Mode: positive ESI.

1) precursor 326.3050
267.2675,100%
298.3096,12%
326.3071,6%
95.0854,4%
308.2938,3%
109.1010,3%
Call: Ion C20H40NO2+, likely [M+H]+ of C20H39NO2; structure open. Confidence 0.74. RT 25.6 min.
Chance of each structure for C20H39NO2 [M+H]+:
N-(2-oxoethyl)octadecanamide, CCCCCCCCCCCCCCCCCC(=O)NCC=O 0.13
something else 0.87
Peak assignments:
m/z 326.3071 C20H40NO2+ precursor
m/z 298.3096 C19H40NO+
m/z 267.2675 C18H35O+

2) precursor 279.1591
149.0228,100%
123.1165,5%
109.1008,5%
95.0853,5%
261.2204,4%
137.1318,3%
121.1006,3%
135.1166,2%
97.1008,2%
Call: Tentative: Dibutyl phthalate (C16H22O4, [M+H]+), CCCCOC(=O)c1ccccc1C(=O)OCCCC, or a close isomer. Compound class: Benzene and substituted derivatives. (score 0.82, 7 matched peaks). RT 21.9 min.
Peak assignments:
m/z 149.0228 C8H5O3+
m/z 137.1318 C10H17+
m/z 135.1166 C10H15+
m/z 123.1165 C9H15+
m/z 121.1006 C9H13+
m/z 109.1008 C8H13+
m/z 95.0853 C7H11+

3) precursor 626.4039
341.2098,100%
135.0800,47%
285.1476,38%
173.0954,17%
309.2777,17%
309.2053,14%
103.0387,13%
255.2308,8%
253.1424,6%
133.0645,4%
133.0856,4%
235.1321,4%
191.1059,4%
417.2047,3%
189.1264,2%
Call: Ion C37H56NO7+, likely [M+NH4]+ of C37H52O7; structure open. Likely class: Benzene and substituted derivatives. Confidence 0.94. RT 23.4 min.
Peak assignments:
m/z 341.2098 C22H29O3+
m/z 309.2777 C20H37O2+
m/z 309.2053 C18H29O4+
m/z 285.1476 C18H21O3+
m/z 255.2308 C16H31O2+
m/z 253.1424 C14H21O4+
m/z 173.0954 C12H13O+
m/z 135.0800 C9H11O+
m/z 133.0645 C9H9O+
m/z 103.0387 C4H7O3+

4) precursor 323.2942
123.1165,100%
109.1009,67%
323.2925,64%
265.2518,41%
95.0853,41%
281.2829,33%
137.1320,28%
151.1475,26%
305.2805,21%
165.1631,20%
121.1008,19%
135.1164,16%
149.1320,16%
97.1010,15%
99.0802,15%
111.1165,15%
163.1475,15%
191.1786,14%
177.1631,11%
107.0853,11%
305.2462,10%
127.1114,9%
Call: Tentative composition C21H39O2+. Confidence 0.79. RT 22.5 min.
Peak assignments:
m/z 323.2925 C21H39O2+ precursor
m/z 305.2805 C21H37O+
m/z 281.2829 C19H37O+
m/z 265.2518 C18H33O+
m/z 191.1786 C14H23+
m/z 177.1631 C13H21+
m/z 165.1631 C12H21+
m/z 163.1475 C12H19+
m/z 151.1475 C11H19+
m/z 149.1320 C11H17+
m/z 137.1320 C10H17+
m/z 135.1164 C10H15+
m/z 127.1114 C8H15O+
m/z 123.1165 C9H15+
m/z 121.1008 C9H13+
m/z 111.1165 C8H15+
m/z 109.1009 C8H13+
m/z 107.0853 C8H11+
m/z 99.0802 C6H11O+
m/z 97.1010 C7H13+
m/z 95.0853 C7H11+

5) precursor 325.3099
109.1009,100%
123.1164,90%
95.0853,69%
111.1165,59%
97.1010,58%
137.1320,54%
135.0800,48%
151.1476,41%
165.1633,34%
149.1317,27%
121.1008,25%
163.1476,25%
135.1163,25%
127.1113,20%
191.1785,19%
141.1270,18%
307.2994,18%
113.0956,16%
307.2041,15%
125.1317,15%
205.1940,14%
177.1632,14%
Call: Ion C21H41O2+, likely [M+H]+ of C21H40O2; structure open. Confidence 0.90. RT 23.2 min.
Peak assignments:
m/z 307.2994 C21H39O+
m/z 177.1632 C13H21+
m/z 165.1633 C12H21+
m/z 163.1476 C12H19+
m/z 151.1476 C11H19+
m/z 149.1317 C11H17+
m/z 141.1270 C9H17O+
m/z 137.1320 C10H17+
m/z 135.1163 C10H15+
m/z 127.1113 C8H15O+
m/z 125.1317 C9H17+
m/z 123.1164 C9H15+
m/z 121.1008 C9H13+
m/z 113.0956 C7H13O+
m/z 111.1165 C8H15+
m/z 109.1009 C8H13+
m/z 97.1010 C7H13+
m/z 95.0853 C7H11+

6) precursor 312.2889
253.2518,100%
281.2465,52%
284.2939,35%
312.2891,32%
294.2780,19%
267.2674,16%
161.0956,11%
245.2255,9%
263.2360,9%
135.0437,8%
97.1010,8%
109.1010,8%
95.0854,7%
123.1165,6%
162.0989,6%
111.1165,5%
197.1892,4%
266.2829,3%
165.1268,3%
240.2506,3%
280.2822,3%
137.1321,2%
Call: Ion C19H38NO2+, likely [M+H]+ of C19H37NO2; structure open. Confidence 0.96. RT 22.5 min.
Peak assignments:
m/z 312.2891 C19H38NO2+ precursor
m/z 294.2780 C19H36NO+
m/z 284.2939 C18H38NO+
m/z 281.2465 C18H33O2+
m/z 267.2674 C18H35O+
m/z 263.2360 C18H31O+
m/z 253.2518 C17H33O+
m/z 245.2255 C18H29+
m/z 123.1165 C9H15+
m/z 111.1165 C8H15+
m/z 109.1010 C8H13+
m/z 97.1010 C7H13+
m/z 95.0854 C7H11+

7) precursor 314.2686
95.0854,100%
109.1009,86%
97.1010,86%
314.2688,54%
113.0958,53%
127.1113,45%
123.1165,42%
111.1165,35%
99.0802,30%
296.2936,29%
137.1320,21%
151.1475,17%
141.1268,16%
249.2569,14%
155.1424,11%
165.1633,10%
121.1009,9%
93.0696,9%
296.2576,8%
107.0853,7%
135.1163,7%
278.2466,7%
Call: Ion formula C18H36NO3+; adduct and structure open. Confidence 1.00. RT 24.3 min.
Peak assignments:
m/z 314.2688 C18H36NO3+ precursor
m/z 296.2576 C18H34NO2+
m/z 278.2466 C18H32NO+
m/z 165.1633 C12H21+
m/z 155.1424 C10H19O+
m/z 151.1475 C11H19+
m/z 141.1268 C9H17O+
m/z 137.1320 C10H17+
m/z 135.1163 C10H15+
m/z 127.1113 C8H15O+
m/z 123.1165 C9H15+
m/z 121.1009 C9H13+
m/z 113.0958 C7H13O+
m/z 111.1165 C8H15+
m/z 109.1009 C8H13+
m/z 107.0853 C8H11+
m/z 99.0802 C6H11O+
m/z 97.1010 C7H13+
m/z 95.0854 C7H11+
m/z 93.0696 C7H9+

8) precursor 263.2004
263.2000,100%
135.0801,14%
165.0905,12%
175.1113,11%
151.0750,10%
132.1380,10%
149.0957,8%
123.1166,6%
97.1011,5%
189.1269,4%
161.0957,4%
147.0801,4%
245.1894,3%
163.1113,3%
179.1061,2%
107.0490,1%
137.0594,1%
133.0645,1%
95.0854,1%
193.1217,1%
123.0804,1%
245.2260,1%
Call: Ion formula C17H27O2+; adduct and structure open. Confidence 0.99. RT 21.5 min.
Peak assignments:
m/z 263.2000 C17H27O2+ precursor
m/z 245.1894 C17H25O+
m/z 193.1217 C12H17O2+
m/z 189.1269 C13H17O+
m/z 179.1061 C11H15O2+
m/z 175.1113 C12H15O+
m/z 165.0905 C10H13O2+
m/z 163.1113 C11H15O+
m/z 161.0957 C11H13O+
m/z 151.0750 C9H11O2+
m/z 149.0957 C10H13O+
m/z 147.0801 C10H11O+
m/z 137.0594 C8H9O2+
m/z 135.0801 C9H11O+
m/z 133.0645 C9H9O+
m/z 123.1166 C9H15+
m/z 123.0804 C8H11O+
m/z 107.0490 C7H7O+
m/z 97.1011 C7H13+
m/z 95.0854 C7H11+

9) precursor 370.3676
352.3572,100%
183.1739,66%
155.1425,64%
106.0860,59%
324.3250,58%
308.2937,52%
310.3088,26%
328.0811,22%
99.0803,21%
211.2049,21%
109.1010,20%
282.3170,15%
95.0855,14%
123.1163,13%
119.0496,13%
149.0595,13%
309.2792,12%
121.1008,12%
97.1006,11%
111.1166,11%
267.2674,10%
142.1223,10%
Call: Ion formula C23H48NO2+; adduct and structure open. Confidence 0.98. RT 25.2 min.
Chance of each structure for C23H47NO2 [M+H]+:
CCCCCCCCCCCCCCCCCNCCCCCC(=O)O 0.05
2-[2-hydroxyethyl(nonadec-1-enyl)amino]ethanol, CCCCCCCCCCCCCCCCCC=CN(CCO)CCO 0.05
something else 0.90
Peak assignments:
m/z 352.3572 C23H46NO+
m/z 324.3250 C21H42NO+
m/z 310.3088 C20H40NO+
m/z 308.2937 C20H38NO+
m/z 282.3170 C19H40N+
m/z 267.2674 C18H35O+
m/z 211.2049 C14H27O+
m/z 183.1739 C12H23O+
m/z 155.1425 C10H19O+
m/z 142.1223 C8H16NO+
m/z 123.1163 C9H15+
m/z 121.1008 C9H13+
m/z 111.1166 C8H15+
m/z 109.1010 C8H13+
m/z 106.0860 C4H12NO2+
m/z 99.0803 C6H11O+
m/z 97.1006 C7H13+
m/z 95.0855 C7H11+

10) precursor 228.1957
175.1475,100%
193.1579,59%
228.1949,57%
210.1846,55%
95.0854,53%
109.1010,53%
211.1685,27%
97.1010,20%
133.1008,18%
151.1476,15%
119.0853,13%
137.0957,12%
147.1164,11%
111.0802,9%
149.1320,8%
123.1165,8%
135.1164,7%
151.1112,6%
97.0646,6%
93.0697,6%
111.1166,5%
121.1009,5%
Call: Ion formula C13H26NO2+; adduct and structure open. Likely class: Fatty Acyls. Confidence 1.00. RT 22.2 min.
Peak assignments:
m/z 228.1949 C13H26NO2+ precursor
m/z 211.1685 C13H23O2+
m/z 210.1846 C13H24NO+
m/z 193.1579 C13H21O+
m/z 175.1475 C13H19+
m/z 151.1476 C11H19+
m/z 151.1112 C10H15O+
m/z 149.1320 C11H17+
m/z 147.1164 C11H15+
m/z 135.1164 C10H15+
m/z 133.1008 C10H13+
m/z 123.1165 C9H15+
m/z 121.1009 C9H13+
m/z 119.0853 C9H11+
m/z 111.1166 C8H15+
m/z 111.0802 C7H11O+
m/z 109.1010 C8H13+
m/z 97.1010 C7H13+
m/z 97.0646 C6H9O+
m/z 95.0854 C7H11+
m/z 93.0697 C7H9+

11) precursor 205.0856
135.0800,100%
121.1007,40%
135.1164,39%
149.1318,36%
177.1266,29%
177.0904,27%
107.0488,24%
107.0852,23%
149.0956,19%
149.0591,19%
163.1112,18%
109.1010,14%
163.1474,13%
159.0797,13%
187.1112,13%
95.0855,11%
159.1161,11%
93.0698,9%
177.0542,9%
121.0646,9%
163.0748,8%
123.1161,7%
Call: Ion formula C12H13O3+; adduct and structure open. Confidence 0.94. RT 24.2 min.
Peak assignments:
m/z 177.0904 C11H13O2+
m/z 177.0542 C10H9O3+
m/z 163.0748 C10H11O2+
m/z 159.0797 C11H11O+
m/z 149.0956 C10H13O+
m/z 149.0591 C9H9O2+
m/z 135.0800 C9H11O+
m/z 121.1007 C9H13+
m/z 121.0646 C8H9O+
m/z 107.0852 C8H11+
m/z 107.0488 C7H7O+
m/z 93.0698 C7H9+

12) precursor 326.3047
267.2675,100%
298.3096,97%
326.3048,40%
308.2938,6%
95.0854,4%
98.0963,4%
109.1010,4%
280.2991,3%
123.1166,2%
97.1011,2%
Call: Ion C20H40NO2+, likely [M+H]+ of C20H39NO2; structure open. Confidence 0.73. RT 24.3 min.
Chance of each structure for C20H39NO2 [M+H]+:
N-(2-oxoethyl)octadecanamide, CCCCCCCCCCCCCCCCCC(=O)NCC=O 0.17
something else 0.83
Peak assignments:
m/z 326.3048 C20H40NO2+ precursor
m/z 308.2938 C20H38NO+
m/z 298.3096 C19H40NO+
m/z 267.2675 C18H35O+
m/z 98.0963 C6H12N+
m/z 95.0854 C7H11+

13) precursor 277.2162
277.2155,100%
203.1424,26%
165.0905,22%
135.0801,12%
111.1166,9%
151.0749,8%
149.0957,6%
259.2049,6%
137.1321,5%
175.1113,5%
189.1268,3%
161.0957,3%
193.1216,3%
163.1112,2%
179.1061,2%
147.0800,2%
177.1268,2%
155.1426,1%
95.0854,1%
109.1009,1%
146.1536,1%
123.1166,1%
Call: Ion C18H29O2+, likely [M+H]+ of C18H28O2; structure open. Confidence 0.94. RT 22.9 min.
Peak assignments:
m/z 277.2155 C18H29O2+ precursor
m/z 259.2049 C18H27O+
m/z 203.1424 C14H19O+
m/z 193.1216 C12H17O2+
m/z 189.1268 C13H17O+
m/z 179.1061 C11H15O2+
m/z 177.1268 C12H17O+
m/z 175.1113 C12H15O+
m/z 165.0905 C10H13O2+
m/z 163.1112 C11H15O+
m/z 161.0957 C11H13O+
m/z 155.1426 C10H19O+
m/z 151.0749 C9H11O2+
m/z 149.0957 C10H13O+
m/z 147.0800 C10H11O+
m/z 137.1321 C10H17+
m/z 135.0801 C9H11O+
m/z 123.1166 C9H15+
m/z 111.1166 C8H15+
m/z 109.1009 C8H13+
m/z 95.0854 C7H11+

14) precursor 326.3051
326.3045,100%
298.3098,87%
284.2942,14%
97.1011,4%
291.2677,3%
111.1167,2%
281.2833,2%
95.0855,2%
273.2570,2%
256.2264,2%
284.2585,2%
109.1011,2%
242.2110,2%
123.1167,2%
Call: Ion formula C20H40NO2+; adduct and structure open. Confidence 1.00. RT 21.8 min.
Peak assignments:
m/z 326.3045 C20H40NO2+ precursor
m/z 298.3098 C19H40NO+
m/z 284.2942 C18H38NO+
m/z 97.1011 C7H13+

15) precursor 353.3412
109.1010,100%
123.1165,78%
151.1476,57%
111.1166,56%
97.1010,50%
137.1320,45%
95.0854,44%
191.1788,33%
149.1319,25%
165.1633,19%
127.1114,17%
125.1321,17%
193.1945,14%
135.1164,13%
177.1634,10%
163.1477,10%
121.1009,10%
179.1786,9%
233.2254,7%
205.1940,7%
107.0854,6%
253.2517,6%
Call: Ion C23H45O2+, likely [M+H]+ of C23H44O2; structure open. Confidence 0.93. RT 26.0 min.
Peak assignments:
m/z 253.2517 C17H33O+
m/z 193.1945 C14H25+
m/z 191.1788 C14H23+
m/z 179.1786 C13H23+
m/z 177.1634 C13H21+
m/z 165.1633 C12H21+
m/z 163.1477 C12H19+
m/z 151.1476 C11H19+
m/z 149.1319 C11H17+
m/z 137.1320 C10H17+
m/z 135.1164 C10H15+
m/z 127.1114 C8H15O+
m/z 125.1321 C9H17+
m/z 123.1165 C9H15+
m/z 121.1009 C9H13+
m/z 111.1166 C8H15+
m/z 109.1010 C8H13+
m/z 107.0854 C8H11+
m/z 97.1010 C7H13+
m/z 95.0854 C7H11+

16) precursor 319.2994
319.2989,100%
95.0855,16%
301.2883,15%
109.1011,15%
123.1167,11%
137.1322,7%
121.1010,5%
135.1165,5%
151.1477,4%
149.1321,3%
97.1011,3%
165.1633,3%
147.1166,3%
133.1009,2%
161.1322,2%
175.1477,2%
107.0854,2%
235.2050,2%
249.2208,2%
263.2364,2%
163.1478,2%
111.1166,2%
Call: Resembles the [M+H-H2O]+ spectrum of FA 18:2 (m/z 263.2369); the precursor differs by +C4H8. That gives C22H39O+. Reads as C4H8 more (longer chain). RT 22.1 min.
Peak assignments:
m/z 319.2989 C22H39O+ precursor
m/z 301.2883 C22H37+
m/z 263.2364 C18H31O+
m/z 235.2050 C16H27O+
m/z 175.1477 C13H19+
m/z 165.1633 C12H21+
m/z 163.1478 C12H19+
m/z 161.1322 C12H17+
m/z 151.1477 C11H19+
m/z 149.1321 C11H17+
m/z 147.1166 C11H15+
m/z 137.1322 C10H17+
m/z 135.1165 C10H15+
m/z 133.1009 C10H13+
m/z 123.1167 C9H15+
m/z 121.1010 C9H13+
m/z 111.1166 C8H15+
m/z 109.1011 C8H13+
m/z 107.0854 C8H11+
m/z 97.1011 C7H13+
m/z 95.0855 C7H11+

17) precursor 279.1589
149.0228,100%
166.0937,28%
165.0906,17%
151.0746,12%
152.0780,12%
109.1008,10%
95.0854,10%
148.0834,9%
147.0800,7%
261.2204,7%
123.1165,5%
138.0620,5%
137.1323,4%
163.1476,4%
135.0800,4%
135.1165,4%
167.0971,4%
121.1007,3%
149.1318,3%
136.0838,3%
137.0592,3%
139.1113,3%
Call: Ion C16H23O4+, likely [M+H]+ of C16H22O4; structure open. Likely class: Benzene and substituted derivatives. Confidence 0.90. RT 24.1 min.
Peak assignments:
m/z 165.0906 C10H13O2+
m/z 163.1476 C12H19+
m/z 151.0746 C9H11O2+
m/z 149.0228 C8H5O3+
m/z 147.0800 C10H11O+
m/z 137.1323 C10H17+
m/z 135.0800 C9H11O+
m/z 123.1165 C9H15+
m/z 109.1008 C8H13+
m/z 95.0854 C7H11+

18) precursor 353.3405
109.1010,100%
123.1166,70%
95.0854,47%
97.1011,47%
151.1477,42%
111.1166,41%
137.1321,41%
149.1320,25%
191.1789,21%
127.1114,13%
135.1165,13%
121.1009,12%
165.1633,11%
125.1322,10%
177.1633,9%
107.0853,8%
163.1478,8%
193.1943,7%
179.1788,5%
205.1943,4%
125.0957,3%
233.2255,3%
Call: Ion C23H45O2+, likely [M+H]+ of C23H44O2; structure open. Confidence 0.93. RT 25.0 min.
Peak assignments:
m/z 193.1943 C14H25+
m/z 191.1789 C14H23+
m/z 179.1788 C13H23+
m/z 177.1633 C13H21+
m/z 165.1633 C12H21+
m/z 163.1478 C12H19+
m/z 151.1477 C11H19+
m/z 149.1320 C11H17+
m/z 137.1321 C10H17+
m/z 135.1165 C10H15+
m/z 127.1114 C8H15O+
m/z 125.1322 C9H17+
m/z 123.1166 C9H15+
m/z 121.1009 C9H13+
m/z 111.1166 C8H15+
m/z 109.1010 C8H13+
m/z 107.0853 C8H11+
m/z 97.1011 C7H13+
m/z 95.0854 C7H11+

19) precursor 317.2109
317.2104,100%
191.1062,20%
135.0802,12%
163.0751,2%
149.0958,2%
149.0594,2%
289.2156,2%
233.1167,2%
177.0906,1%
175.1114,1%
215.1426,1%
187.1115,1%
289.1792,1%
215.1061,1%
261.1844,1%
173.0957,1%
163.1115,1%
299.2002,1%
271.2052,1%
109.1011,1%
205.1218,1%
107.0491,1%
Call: Ion formula C20H29O3+; adduct and structure open. Confidence 0.99. RT 21.4 min.
Peak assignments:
m/z 317.2104 C20H29O3+ precursor
m/z 299.2002 C20H27O2+
m/z 289.2156 C19H29O2+
m/z 289.1792 C18H25O3+
m/z 271.2052 C19H27O+
m/z 261.1844 C17H25O2+
m/z 233.1167 C14H17O3+
m/z 215.1426 C15H19O+
m/z 215.1061 C14H15O2+
m/z 191.1062 C12H15O2+
m/z 187.1115 C13H15O+
m/z 177.0906 C11H13O2+
m/z 175.1114 C12H15O+
m/z 173.0957 C12H13O+
m/z 163.1115 C11H15O+
m/z 163.0751 C10H11O2+
m/z 149.0958 C10H13O+
m/z 149.0594 C9H9O2+
m/z 135.0802 C9H11O+
m/z 109.1011 C8H13+

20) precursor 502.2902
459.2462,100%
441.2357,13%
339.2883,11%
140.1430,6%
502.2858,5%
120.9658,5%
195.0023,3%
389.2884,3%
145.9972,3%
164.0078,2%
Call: Lipid LPE 18:1 (C23H46NO7P, [M+Na]+), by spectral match. (lysophosphatidylethanolamine). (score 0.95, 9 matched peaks). RT 22.4 min.
Peak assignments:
m/z 502.2858 C23H46NNaO7P+ precursor
m/z 459.2462 C21H41NaO7P+
m/z 441.2357 C21H39NaO6P+
m/z 195.0023 C3H9NaO6P+
m/z 164.0078 C2H8NNaO4P+
m/z 145.9972 C2H6NNaO3P+

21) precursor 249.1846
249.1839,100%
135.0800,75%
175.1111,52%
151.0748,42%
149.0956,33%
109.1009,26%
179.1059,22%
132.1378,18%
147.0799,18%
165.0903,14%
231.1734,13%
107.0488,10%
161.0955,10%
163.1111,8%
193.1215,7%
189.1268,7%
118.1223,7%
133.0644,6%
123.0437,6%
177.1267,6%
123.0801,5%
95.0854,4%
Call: Ion C16H25O2+, likely [M+H]+ of C16H24O2; structure open. Confidence 0.96. RT 22.4 min.
Peak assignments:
m/z 249.1839 C16H25O2+ precursor
m/z 231.1734 C16H23O+
m/z 193.1215 C12H17O2+
m/z 189.1268 C13H17O+
m/z 179.1059 C11H15O2+
m/z 177.1267 C12H17O+
m/z 175.1111 C12H15O+
m/z 165.0903 C10H13O2+
m/z 163.1111 C11H15O+
m/z 161.0955 C11H13O+
m/z 151.0748 C9H11O2+
m/z 149.0956 C10H13O+
m/z 147.0799 C10H11O+
m/z 135.0800 C9H11O+
m/z 133.0644 C9H9O+
m/z 123.0801 C8H11O+
m/z 123.0437 C7H7O2+
m/z 109.1009 C8H13+
m/z 107.0488 C7H7O+
m/z 95.0854 C7H11+

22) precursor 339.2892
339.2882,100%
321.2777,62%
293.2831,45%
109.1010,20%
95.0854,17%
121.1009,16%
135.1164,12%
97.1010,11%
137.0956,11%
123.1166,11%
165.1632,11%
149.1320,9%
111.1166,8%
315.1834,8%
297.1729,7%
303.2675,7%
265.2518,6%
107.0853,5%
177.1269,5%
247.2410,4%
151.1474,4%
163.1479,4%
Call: Ion C21H39O3+, likely [M+H]+ of C21H38O3; structure open. Confidence 0.75. RT 21.5 min.
Peak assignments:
m/z 339.2882 C21H39O3+ precursor
m/z 321.2777 C21H37O2+
m/z 303.2675 C21H35O+
m/z 293.2831 C20H37O+
m/z 265.2518 C18H33O+
m/z 247.2410 C18H31+
m/z 177.1269 C12H17O+
m/z 165.1632 C12H21+
m/z 163.1479 C12H19+
m/z 151.1474 C11H19+
m/z 149.1320 C11H17+
m/z 137.0956 C9H13O+
m/z 135.1164 C10H15+
m/z 123.1166 C9H15+
m/z 121.1009 C9H13+
m/z 111.1166 C8H15+
m/z 109.1010 C8H13+
m/z 107.0853 C8H11+
m/z 97.1010 C7H13+
m/z 95.0854 C7H11+

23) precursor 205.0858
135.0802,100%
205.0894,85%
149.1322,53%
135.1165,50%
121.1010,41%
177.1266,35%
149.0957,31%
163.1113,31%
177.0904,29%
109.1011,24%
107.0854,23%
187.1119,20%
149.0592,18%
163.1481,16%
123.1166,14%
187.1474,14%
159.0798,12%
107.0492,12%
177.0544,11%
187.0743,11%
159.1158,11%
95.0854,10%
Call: Ion formula C12H13O3+; adduct and structure open. Confidence 0.94. RT 22.8 min.
Peak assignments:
m/z 187.0743 C12H11O2+
m/z 177.0904 C11H13O2+
m/z 177.0544 C10H9O3+
m/z 159.0798 C11H11O+
m/z 149.0957 C10H13O+
m/z 149.0592 C9H9O2+
m/z 135.0802 C9H11O+
m/z 121.1010 C9H13+
m/z 107.0854 C8H11+
m/z 107.0492 C7H7O+

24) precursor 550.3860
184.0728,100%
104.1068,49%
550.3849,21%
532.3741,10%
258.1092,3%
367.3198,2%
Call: [M+H]+ of LPC 20:1, C28H56NO7P (rule-based lipid annotation). RT 26.1 min.
Peak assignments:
m/z 550.3849 C28H57NO7P+ precursor
m/z 532.3741 C28H55NO6P+
m/z 184.0728 C5H15NO4P+
m/z 104.1068 C5H14NO+

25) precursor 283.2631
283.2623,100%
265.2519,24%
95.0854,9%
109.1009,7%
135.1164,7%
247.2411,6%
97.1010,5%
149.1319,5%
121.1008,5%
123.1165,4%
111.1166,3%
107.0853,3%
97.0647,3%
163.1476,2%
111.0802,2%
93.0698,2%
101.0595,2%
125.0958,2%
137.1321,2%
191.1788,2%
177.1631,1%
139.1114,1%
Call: Level 3: C18H34O2 | [M+H]+ | FA 18:1 or isomer. Class: fatty acid. RT 25.8 min.
Peak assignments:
m/z 283.2623 C18H35O2+ precursor
m/z 265.2519 C18H33O+
m/z 247.2411 C18H31+
m/z 149.1319 C11H17+
m/z 139.1114 C9H15O+
m/z 137.1321 C10H17+
m/z 135.1164 C10H15+
m/z 125.0958 C8H13O+
m/z 123.1165 C9H15+
m/z 121.1008 C9H13+
m/z 111.1166 C8H15+
m/z 111.0802 C7H11O+
m/z 109.1009 C8H13+
m/z 107.0853 C8H11+
m/z 97.1010 C7H13+
m/z 97.0647 C6H9O+
m/z 95.0854 C7H11+

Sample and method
Sample origin: Homo sapiens
MS platform: LTQ Orbitrap Velos
Study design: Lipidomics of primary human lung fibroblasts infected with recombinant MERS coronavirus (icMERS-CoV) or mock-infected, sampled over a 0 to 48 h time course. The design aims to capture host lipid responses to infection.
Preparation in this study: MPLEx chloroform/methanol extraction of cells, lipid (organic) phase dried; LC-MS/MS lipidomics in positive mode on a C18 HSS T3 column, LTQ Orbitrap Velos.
This injection: method: lipidomics LC-MS/MS, HSST3 column, positive mode; treatment: icMERS-CoV infection; material: primary lung fibroblasts; time: 24 h
Study: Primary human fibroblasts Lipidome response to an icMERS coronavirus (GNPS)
